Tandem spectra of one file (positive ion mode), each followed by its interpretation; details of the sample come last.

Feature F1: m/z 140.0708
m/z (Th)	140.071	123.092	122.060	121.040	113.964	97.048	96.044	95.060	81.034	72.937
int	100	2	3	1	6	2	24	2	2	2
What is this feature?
The ion is C7H10NO2+. Possibly formed in the source. Estimated probability 0.97. Retention 16 s.
Peak assignments: m/z 81.034 C5H5O+ loss of C2H5NO; m/z 96.044 C5H6NO+ loss of C2H4O; m/z 122.060 C7H8NO+ loss of H2O; m/z 140.071 C7H10NO2+ precursor

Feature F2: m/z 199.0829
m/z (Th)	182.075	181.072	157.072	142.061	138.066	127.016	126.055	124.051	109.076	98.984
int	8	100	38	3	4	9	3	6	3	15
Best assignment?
Ion C7H11N4O3+, likely [M+H]+ of C7H10N4O3; structure open. Estimated probability 0.97. Retention 17 s.
Possible structures for C7H10N4O3 [M+H]+ (probability): 0.30 5-Acetylamino-6-amino-3-methyluracil, CC(=O)Nc1c(N)[nH]c(=O)n(C)c1=O; 0.05 6-amino-5[N-methylformylamino]-1-methyluracil, CC(=O)Nc1c(O)nc(=O)n(C)c1N; 0.04 2-hydroxy-1,7-dimethyl-3,9-dihydro-2H-purine-6,8-dione, CN1C(=O)c2c([nH]c(=O)n2C)NC1O; 0.61 none of these
Peak assignments: m/z 124.051 C5H6N3O+ loss of C2H5NO2; m/z 138.066 C6H8N3O+ loss of CH3NO2; m/z 157.072 C5H9N4O2+ loss of C2H2O; m/z 181.072 C7H9N4O2+ loss of H2O

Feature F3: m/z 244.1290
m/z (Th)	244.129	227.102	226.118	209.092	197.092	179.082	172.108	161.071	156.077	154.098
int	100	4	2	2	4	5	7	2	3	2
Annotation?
The ion is C10H18N3O4+. Estimated probability 0.94. Retention 18 s.
Peak assignments: m/z 154.098 C7H12N3O+ loss of C3H6O3; m/z 156.077 C6H10N3O2+ loss of C4H8O2; m/z 161.071 C9H9N2O+ loss of CH9NO3; m/z 172.108 C7H14N3O2+ loss of C3H4O2; m/z 179.082 C9H11N2O2+ loss of CH7NO2; m/z 197.092 C9H13N2O3+ loss of CH5NO; m/z 209.092 C10H13N2O3+ loss of H2O + NH3; m/z 226.118 C10H16N3O3+ loss of H2O; m/z 227.102 C10H15N2O4+ loss of NH3; m/z 244.129 C10H18N3O4+ precursor

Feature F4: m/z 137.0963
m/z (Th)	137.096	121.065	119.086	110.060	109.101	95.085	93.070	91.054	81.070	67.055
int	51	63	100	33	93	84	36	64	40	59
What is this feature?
The ion is C9H13O+. Estimated probability 1.00. Retention 21 s.
Peak assignments: m/z 67.055 C5H7+ loss of C4H6O; m/z 81.070 C6H9+ loss of C3H4O; m/z 91.054 C7H7+ loss of C2H6O; m/z 93.070 C7H9+ loss of C2H4O; m/z 95.085 C7H11+ loss of C2H2O; m/z 109.101 C8H13+ loss of CO; m/z 119.086 C9H11+ loss of H2O; m/z 121.065 C8H9O+ loss of CH4; m/z 137.096 C9H13O+ precursor

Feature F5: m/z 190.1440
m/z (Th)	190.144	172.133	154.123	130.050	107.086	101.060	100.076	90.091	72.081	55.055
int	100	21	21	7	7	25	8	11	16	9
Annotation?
Ion C9H20NO3+, likely [M+H]+ of C9H19NO3; structure open. Estimated probability 0.95. Retention 21 s.
Possible structures for C9H19NO3 [M+H]+ (probability): 0.08 CC(O)C(C)NCCCCC(=O)O (in silico); 0.07 5-(4-hydroxybutylamino)pentanoic acid, O=C(O)CCCCNCCCCO; 0.85 none of these
Peak assignments: m/z 55.055 C4H7+; m/z 72.081 C4H10N+; m/z 90.091 C4H12NO+; m/z 100.076 C5H10NO+ loss of C4H10O2; m/z 101.060 C5H9O2+ loss of C4H11NO; m/z 107.086 C8H11+ loss of CH9NO3; m/z 154.123 C9H16NO+ loss of 2 H2O; m/z 172.133 C9H18NO2+ loss of H2O; m/z 190.144 C9H20NO3+ precursor

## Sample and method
Organism or sample type: Homo sapiens
Acquired on: Q Exactive
Method: positive mode, Q Exactive
Clinical group: schizophrenia
Material: stool
Dataset: Schizophrenia and aging study
Keywords: Metabolomics, Stool, LC/MS
Repository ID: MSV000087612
